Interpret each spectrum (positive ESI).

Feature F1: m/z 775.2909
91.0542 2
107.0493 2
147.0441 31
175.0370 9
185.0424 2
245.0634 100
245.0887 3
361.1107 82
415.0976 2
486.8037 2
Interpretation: No annotation. Elutes at 179 s.

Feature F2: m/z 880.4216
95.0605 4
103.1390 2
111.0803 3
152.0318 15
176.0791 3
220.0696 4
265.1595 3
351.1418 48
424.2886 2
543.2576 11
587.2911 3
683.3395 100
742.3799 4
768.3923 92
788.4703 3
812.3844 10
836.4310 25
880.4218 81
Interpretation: Unassigned. Elutes at 187 s.

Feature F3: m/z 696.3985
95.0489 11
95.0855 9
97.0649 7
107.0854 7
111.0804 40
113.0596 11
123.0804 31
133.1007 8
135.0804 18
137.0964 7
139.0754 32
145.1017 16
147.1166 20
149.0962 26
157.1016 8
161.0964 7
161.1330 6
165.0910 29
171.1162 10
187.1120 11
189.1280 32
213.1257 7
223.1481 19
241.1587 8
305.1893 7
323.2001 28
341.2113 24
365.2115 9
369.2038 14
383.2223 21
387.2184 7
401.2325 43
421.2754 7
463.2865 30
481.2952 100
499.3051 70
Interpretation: Tentative: arvenin III (C36H54O12, [M+NH4]+), CC(C)(O)C=CC(=O)C(C)(O)C1C(O)CC2(C)C3CC=C4C(CC(OC5OC(CO)C(O)C(O)C5O)C(=O)C4(C)C)C3(C)C(=O)CC12C, or a close isomer. Class: Lipids and lipid-like molecules / Steroids and steroid derivatives. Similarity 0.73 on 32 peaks. Elutes at 189 s.
Peak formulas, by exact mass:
  95.0489 = C6H7O+
  95.0855 = C7H11+
  97.0649 = C6H9O+
  107.0854 = C8H11+
  111.0804 = C7H11O+
  113.0596 = C6H9O2+
  123.0804 = C8H11O+
  133.1007 = C10H13+
  135.0804 = C9H11O+
  137.0964 = C9H13O+
  139.0754 = C8H11O2+
  145.1017 = C11H13+
  147.1166 = C11H15+
  149.0962 = C10H13O+
  157.1016 = C12H13+
  161.0964 = C11H13O+
  171.1162 = C13H15+
  187.1120 = C13H15O+
  189.1280 = C13H17O+
  223.1481 = C17H19+
  241.1587 = C17H21O+
  341.2113 = C22H29O3+
  387.2184 = C23H31O5+
  499.3051 = C30H43O6+ (loss of C6H15NO6)

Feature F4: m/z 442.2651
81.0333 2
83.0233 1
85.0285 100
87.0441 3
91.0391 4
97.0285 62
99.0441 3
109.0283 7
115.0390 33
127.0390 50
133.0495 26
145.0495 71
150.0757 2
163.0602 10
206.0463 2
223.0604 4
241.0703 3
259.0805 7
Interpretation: [M+NH4]+, C19H36O10, C1(O)C(OCC2OC(OCCCCCCCC)C(O)C(O)C2O)OCC(O)C1O, 2-octoxy-6-[[(2S,3R,4S,5R)-3,4,5-trihydroxyoxan-2-yl]oxymethyl]oxane-3,4,5-triol [level 2] Regioisomers cannot be ruled out by MS2. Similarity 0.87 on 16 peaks. Elutes at 188 s.
Peak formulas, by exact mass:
  81.0333 = C5H5O+
  85.0285 = C4H5O2+
  87.0441 = C4H7O2+
  91.0391 = C3H7O3+
  97.0285 = C5H5O2+
  99.0441 = C5H7O2+
  109.0283 = C6H5O2+
  115.0390 = C5H7O3+
  127.0390 = C6H7O3+
  133.0495 = C5H9O4+
  145.0495 = C6H9O4+
  150.0757 = C5H12NO4+
  163.0602 = C6H11O5+
  223.0604 = C11H11O5+
  241.0703 = C11H13O6+

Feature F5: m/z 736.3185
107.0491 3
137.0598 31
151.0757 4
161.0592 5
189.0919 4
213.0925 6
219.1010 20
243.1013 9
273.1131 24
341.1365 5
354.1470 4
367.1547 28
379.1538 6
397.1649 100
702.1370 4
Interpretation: No confident match or formula. Elutes at 151 s.

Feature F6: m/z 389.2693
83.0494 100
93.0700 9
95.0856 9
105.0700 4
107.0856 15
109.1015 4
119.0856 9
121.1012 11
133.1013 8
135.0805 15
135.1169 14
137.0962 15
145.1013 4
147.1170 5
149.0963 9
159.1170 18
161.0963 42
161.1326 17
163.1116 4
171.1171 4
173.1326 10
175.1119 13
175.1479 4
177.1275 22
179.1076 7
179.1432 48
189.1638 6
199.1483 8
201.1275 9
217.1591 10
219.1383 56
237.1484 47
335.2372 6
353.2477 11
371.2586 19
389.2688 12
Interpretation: The ion is C24H37O4+. Elutes at 179 s.
Peak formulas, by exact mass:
  83.0494 = C5H7O+
  93.0700 = C7H9+
  95.0856 = C7H11+
  105.0700 = C8H9+
  107.0856 = C8H11+
  119.0856 = C9H11+
  121.1012 = C9H13+
  133.1013 = C10H13+
  135.0805 = C9H11O+
  135.1169 = C10H15+
  137.0962 = C9H13O+
  145.1013 = C11H13+
  147.1170 = C11H15+
  149.0963 = C10H13O+
  159.1170 = C12H15+
  161.0963 = C11H13O+
  161.1326 = C12H17+
  171.1171 = C13H15+
  173.1326 = C13H17+
  175.1119 = C12H15O+
  175.1479 = C13H19+
  177.1275 = C12H17O+
  179.1076 = C11H15O2+
  179.1432 = C12H19O+
  189.1638 = C14H21+
  199.1483 = C15H19+ (loss of C9H18O4)
  201.1275 = C14H17O+ (loss of C10H20O3)
  217.1591 = C15H21O+ (loss of C9H16O3)
  219.1383 = C14H19O2+ (loss of C10H18O2)
  237.1484 = C14H21O3+ (loss of C10H16O)
  335.2372 = C24H31O+ (loss of 3 H2O)
  353.2477 = C24H33O2+ (loss of 2 H2O)
  371.2586 = C24H35O3+ (loss of H2O)
  389.2688 = C24H37O4+ precursor

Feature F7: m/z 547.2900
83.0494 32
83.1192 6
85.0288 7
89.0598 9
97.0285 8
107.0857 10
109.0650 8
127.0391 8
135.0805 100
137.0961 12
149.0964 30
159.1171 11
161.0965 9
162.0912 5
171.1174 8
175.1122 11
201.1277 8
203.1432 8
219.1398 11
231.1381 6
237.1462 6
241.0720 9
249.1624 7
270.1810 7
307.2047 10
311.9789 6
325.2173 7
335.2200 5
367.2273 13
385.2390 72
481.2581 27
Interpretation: The ion is C30H43O9+. Class: Steroids and steroid derivatives. Elutes at 155 s.
Peak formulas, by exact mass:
  83.0494 = C5H7O+
  85.0288 = C4H5O2+
  89.0598 = C4H9O2+
  97.0285 = C5H5O2+
  107.0857 = C8H11+
  109.0650 = C7H9O+
  127.0391 = C6H7O3+
  135.0805 = C9H11O+
  137.0961 = C9H13O+
  149.0964 = C10H13O+
  159.1171 = C12H15+
  161.0965 = C11H13O+
  171.1174 = C13H15+
  175.1122 = C12H15O+
  201.1277 = C14H17O+
  203.1432 = C14H19O+
  231.1381 = C15H19O2+
  307.2047 = C22H27O+
  325.2173 = C22H29O2+
  367.2273 = C24H31O3+ (loss of C6H12O6)
  385.2390 = C24H33O4+ (loss of C6H10O5)
  481.2581 = C29H37O6+ (loss of CH6O3)
Structure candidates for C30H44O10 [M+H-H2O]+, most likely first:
  CC(=O)C1C(O)CC2(C)C3CC=C4C(CC(OC5OC(CO)C(O)C(O)C5O)C(=O)C4(C)C)C3(C)C(=O)CC12C (0.25)
  none of these (0.75)

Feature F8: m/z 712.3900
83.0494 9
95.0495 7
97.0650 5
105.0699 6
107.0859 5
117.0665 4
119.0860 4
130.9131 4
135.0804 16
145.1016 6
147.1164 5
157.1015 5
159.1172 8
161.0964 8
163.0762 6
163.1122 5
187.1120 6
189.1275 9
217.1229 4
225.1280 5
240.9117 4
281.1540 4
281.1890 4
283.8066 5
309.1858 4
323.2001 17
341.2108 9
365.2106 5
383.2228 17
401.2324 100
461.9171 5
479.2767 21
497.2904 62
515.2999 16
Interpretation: Likely formula C36H54O13 ([M+NH4]+, ion C36H58NO13+). Class: Steroids and steroid derivatives. Elutes at 169 s.
Peak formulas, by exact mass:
  83.0494 = C5H7O+
  95.0495 = C6H7O+
  97.0650 = C6H9O+
  105.0699 = C8H9+
  107.0859 = C8H11+
  119.0860 = C9H11+
  135.0804 = C9H11O+
  145.1016 = C11H13+
  147.1164 = C11H15+
  157.1015 = C12H13+
  159.1172 = C12H15+
  161.0964 = C11H13O+
  163.0762 = C10H11O2+
  163.1122 = C11H15O+
  187.1120 = C13H15O+
  189.1275 = C13H17O+
  217.1229 = C14H17O2+
  225.1280 = C16H17O+
  281.1540 = C19H21O2+
  281.1890 = C20H25O+
  309.1858 = C21H25O2+
  323.2001 = C22H27O2+
  341.2108 = C22H29O3+
  365.2106 = C24H29O3+
  383.2228 = C24H31O4+
  401.2324 = C24H33O5+
  515.2999 = C30H43O7+ (loss of C6H15NO6)

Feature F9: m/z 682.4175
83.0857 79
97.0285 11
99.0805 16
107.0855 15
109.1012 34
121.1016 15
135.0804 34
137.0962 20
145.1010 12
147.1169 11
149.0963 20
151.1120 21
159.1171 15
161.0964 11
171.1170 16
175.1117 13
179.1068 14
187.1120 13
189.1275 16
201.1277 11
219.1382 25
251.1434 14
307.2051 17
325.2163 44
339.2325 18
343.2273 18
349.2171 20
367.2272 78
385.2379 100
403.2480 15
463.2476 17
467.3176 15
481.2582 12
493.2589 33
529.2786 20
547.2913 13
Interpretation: Likely formula C36H56O11 ([M+NH4]+, ion C36H60NO11+). Class: Steroids and steroid derivatives. Elutes at 174 s.
Peak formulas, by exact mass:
  83.0857 = C6H11+
  97.0285 = C5H5O2+
  99.0805 = C6H11O+
  107.0855 = C8H11+
  109.1012 = C8H13+
  121.1016 = C9H13+
  135.0804 = C9H11O+
  137.0962 = C9H13O+
  145.1010 = C11H13+
  147.1169 = C11H15+
  149.0963 = C10H13O+
  151.1120 = C10H15O+
  159.1171 = C12H15+
  161.0964 = C11H13O+
  171.1170 = C13H15+
  175.1117 = C12H15O+
  179.1068 = C11H15O2+
  187.1120 = C13H15O+
  189.1275 = C13H17O+
  201.1277 = C14H17O+
  219.1382 = C14H19O2+
  251.1434 = C18H19O+
  307.2051 = C22H27O+
  325.2163 = C22H29O2+
  339.2325 = C23H31O2+
  343.2273 = C22H31O3+
  349.2171 = C24H29O2+
  367.2272 = C24H31O3+
  385.2379 = C24H33O4+
  403.2480 = C24H35O5+

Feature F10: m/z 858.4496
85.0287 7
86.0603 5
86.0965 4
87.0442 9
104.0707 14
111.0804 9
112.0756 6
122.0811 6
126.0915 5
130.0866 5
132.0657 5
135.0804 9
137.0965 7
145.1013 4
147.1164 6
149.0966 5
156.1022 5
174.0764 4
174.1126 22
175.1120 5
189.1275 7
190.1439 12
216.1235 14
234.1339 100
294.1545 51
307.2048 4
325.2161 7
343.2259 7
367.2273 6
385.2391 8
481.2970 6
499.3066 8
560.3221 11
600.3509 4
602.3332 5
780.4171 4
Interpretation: The ion is C42H68NO17+. Class: Steroids and steroid derivatives. Elutes at 176 s.
Peak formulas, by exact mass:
  85.0287 = C4H5O2+
  86.0603 = C4H8NO+
  86.0965 = C5H12N+
  87.0442 = C4H7O2+
  104.0707 = C4H10NO2+
  111.0804 = C7H11O+
  112.0756 = C6H10NO+
  122.0811 = C4H12NO3+
  126.0915 = C7H12NO+
  130.0866 = C6H12NO2+
  132.0657 = C5H10NO3+
  135.0804 = C9H11O+
  137.0965 = C9H13O+
  145.1013 = C11H13+
  147.1164 = C11H15+
  149.0966 = C10H13O+
  156.1022 = C8H14NO2+
  174.0764 = C7H12NO4+
  174.1126 = C8H16NO3+
  175.1120 = C12H15O+
  189.1275 = C13H17O+
  190.1439 = C9H20NO3+
  216.1235 = C10H18NO4+
  234.1339 = C10H20NO5+
  294.1545 = C12H24NO7+
  325.2161 = C22H29O2+
  343.2259 = C22H31O3+
  367.2273 = C24H31O3+
  385.2391 = C24H33O4+
  481.2970 = C30H41O5+
  499.3066 = C30H43O6+
  560.3221 = C31H46NO8+
  602.3332 = C33H48NO9+

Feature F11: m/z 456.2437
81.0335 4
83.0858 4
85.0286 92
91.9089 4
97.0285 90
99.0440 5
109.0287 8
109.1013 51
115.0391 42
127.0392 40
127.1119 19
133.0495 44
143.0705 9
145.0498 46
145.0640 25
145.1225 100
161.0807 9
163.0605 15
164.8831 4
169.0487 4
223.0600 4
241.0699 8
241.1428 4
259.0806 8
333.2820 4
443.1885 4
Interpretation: Likely formula C19H34O11 ([M+NH4]+, ion C19H38NO11+). Elutes at 151 s.
Peak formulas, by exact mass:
  83.0858 = C6H11+
  85.0286 = C4H5O2+
  97.0285 = C5H5O2+
  99.0440 = C5H7O2+
  109.0287 = C6H5O2+
  109.1013 = C8H13+
  115.0391 = C5H7O3+
  127.0392 = C6H7O3+
  127.1119 = C8H15O+
  133.0495 = C5H9O4+
  143.0705 = C7H11O3+
  145.0498 = C6H9O4+
  145.0640 = C10H9O+
  145.1225 = C8H17O2+
  161.0807 = C7H13O4+
  163.0605 = C6H11O5+
  223.0600 = C11H11O5+
  241.0699 = C11H13O6+
  241.1428 = C13H21O4+

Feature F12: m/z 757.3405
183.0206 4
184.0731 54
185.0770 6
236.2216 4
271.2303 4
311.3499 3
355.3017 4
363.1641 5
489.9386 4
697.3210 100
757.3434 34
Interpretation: Unknown. Elutes at 189 s.

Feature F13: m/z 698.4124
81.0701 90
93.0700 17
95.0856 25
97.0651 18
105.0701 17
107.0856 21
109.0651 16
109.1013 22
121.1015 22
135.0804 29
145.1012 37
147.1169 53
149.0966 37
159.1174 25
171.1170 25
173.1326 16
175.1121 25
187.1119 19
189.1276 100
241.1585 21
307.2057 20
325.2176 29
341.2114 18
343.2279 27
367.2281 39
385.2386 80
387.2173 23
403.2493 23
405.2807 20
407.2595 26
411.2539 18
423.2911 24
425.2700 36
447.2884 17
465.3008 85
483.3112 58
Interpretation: Likely formula C36H56O12 ([M+NH4]+, ion C36H60NO12+). Class: Steroids and steroid derivatives. Elutes at 178 s.
Peak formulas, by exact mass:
  81.0701 = C6H9+
  93.0700 = C7H9+
  95.0856 = C7H11+
  97.0651 = C6H9O+
  105.0701 = C8H9+
  107.0856 = C8H11+
  109.0651 = C7H9O+
  109.1013 = C8H13+
  121.1015 = C9H13+
  135.0804 = C9H11O+
  145.1012 = C11H13+
  147.1169 = C11H15+
  149.0966 = C10H13O+
  159.1174 = C12H15+
  171.1170 = C13H15+
  173.1326 = C13H17+
  175.1121 = C12H15O+
  187.1119 = C13H15O+
  189.1276 = C13H17O+
  241.1585 = C17H21O+
  307.2057 = C22H27O+
  325.2176 = C22H29O2+
  341.2114 = C22H29O3+
  343.2279 = C22H31O3+
  367.2281 = C24H31O3+
  385.2386 = C24H33O4+
  387.2173 = C23H31O5+
  403.2493 = C24H35O5+
Structure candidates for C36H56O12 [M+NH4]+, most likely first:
  CC(=CC1CC(C)(O)C2C(CC3(C)C4C(O)C=C5C(CC(OC6OC(CO)C(O)C(O)C6O)C(O)C5(C)C)C4(C)C(=O)CC23C)O1)CO (0.07)
  CC(C)(O)C=CC(O)C(C)(O)C1C(O)CC2(C)C3CC=C4C(CC(OC5OC(CO)C(O)C(O)C5O)C(=O)C4(C)C)C3(C)C(=O)CC12C (in silico) (0.06)
  none of these (0.87)

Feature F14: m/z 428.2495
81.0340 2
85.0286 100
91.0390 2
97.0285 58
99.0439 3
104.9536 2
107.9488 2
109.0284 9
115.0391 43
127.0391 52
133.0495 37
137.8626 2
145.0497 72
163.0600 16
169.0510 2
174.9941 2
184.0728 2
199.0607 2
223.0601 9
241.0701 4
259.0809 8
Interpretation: Likely formula C18H34O10 ([M+NH4]+, ion C18H38NO10+). Elutes at 171 s.
Peak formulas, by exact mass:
  85.0286 = C4H5O2+
  97.0285 = C5H5O2+
  109.0284 = C6H5O2+
  115.0391 = C5H7O3+
  127.0391 = C6H7O3+
  133.0495 = C5H9O4+
  145.0497 = C6H9O4+
  163.0600 = C6H11O5+
  223.0601 = C11H11O5+

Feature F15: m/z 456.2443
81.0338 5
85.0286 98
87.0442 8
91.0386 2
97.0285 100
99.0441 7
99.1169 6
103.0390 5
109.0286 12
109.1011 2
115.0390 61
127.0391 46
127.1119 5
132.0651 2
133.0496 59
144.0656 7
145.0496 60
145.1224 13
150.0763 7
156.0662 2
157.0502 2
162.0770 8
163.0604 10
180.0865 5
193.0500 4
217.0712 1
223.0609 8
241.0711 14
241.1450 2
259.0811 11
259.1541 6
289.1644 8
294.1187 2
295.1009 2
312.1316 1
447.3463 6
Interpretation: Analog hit: 3-Hexenylvicianoside | CCC=CCCOC1OC(COC2OCC(O)C(O)C2O)C(O)C(O)C1O | [M+NH4]+ | delta +44.0262 | +C2H4O. 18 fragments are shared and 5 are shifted. Likely C19H34O11, observed as [M+NH4]+. The formula is firmer than the structure. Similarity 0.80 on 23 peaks. Elutes at 171 s.
Peak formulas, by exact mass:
  85.0286 = C4H5O2+
  91.0386 = C3H7O3+
  97.0285 = C5H5O2+
  99.0441 = C5H7O2+
  103.0390 = C4H7O3+
  109.0286 = C6H5O2+
  115.0390 = C5H7O3+
  127.0391 = C6H7O3+
  127.1119 = C8H15O+
  133.0496 = C5H9O4+
  145.0496 = C6H9O4+
  145.1224 = C8H17O2+
  150.0763 = C5H12NO4+
  163.0604 = C6H11O5+
  193.0500 = C10H9O4+
  217.0712 = C9H13O6+
  223.0609 = C11H11O5+
  241.0711 = C11H13O6+
  259.1541 = C13H23O5+ (loss of C6H15NO6)
  289.1644 = C14H25O6+ (loss of C5H13NO5)

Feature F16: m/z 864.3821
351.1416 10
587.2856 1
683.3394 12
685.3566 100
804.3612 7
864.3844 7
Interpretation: No confident match or formula. Elutes at 183 s.

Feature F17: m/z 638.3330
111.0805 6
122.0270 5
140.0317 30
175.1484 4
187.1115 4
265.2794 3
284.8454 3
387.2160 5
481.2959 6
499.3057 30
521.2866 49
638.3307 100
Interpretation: Unknown. Elutes at 186 s.

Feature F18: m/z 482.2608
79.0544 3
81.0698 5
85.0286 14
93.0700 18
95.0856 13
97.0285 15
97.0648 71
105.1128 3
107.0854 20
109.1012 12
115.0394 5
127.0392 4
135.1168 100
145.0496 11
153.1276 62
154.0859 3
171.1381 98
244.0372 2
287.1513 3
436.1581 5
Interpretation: Likely formula C21H36O11 ([M+NH4]+, ion C21H40NO11+). Elutes at 146 s.
Peak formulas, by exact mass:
  81.0698 = C6H9+
  85.0286 = C4H5O2+
  93.0700 = C7H9+
  95.0856 = C7H11+
  97.0285 = C5H5O2+
  97.0648 = C6H9O+
  107.0854 = C8H11+
  109.1012 = C8H13+
  115.0394 = C5H7O3+
  127.0392 = C6H7O3+
  135.1168 = C10H15+
  145.0496 = C6H9O4+
  153.1276 = C10H17O+
  171.1381 = C10H19O2+

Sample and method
Species: Cucumis melo
Acquired on: Q Exactive
Sample: time: 5 days; material: root, start section
Data set: bacterized roots
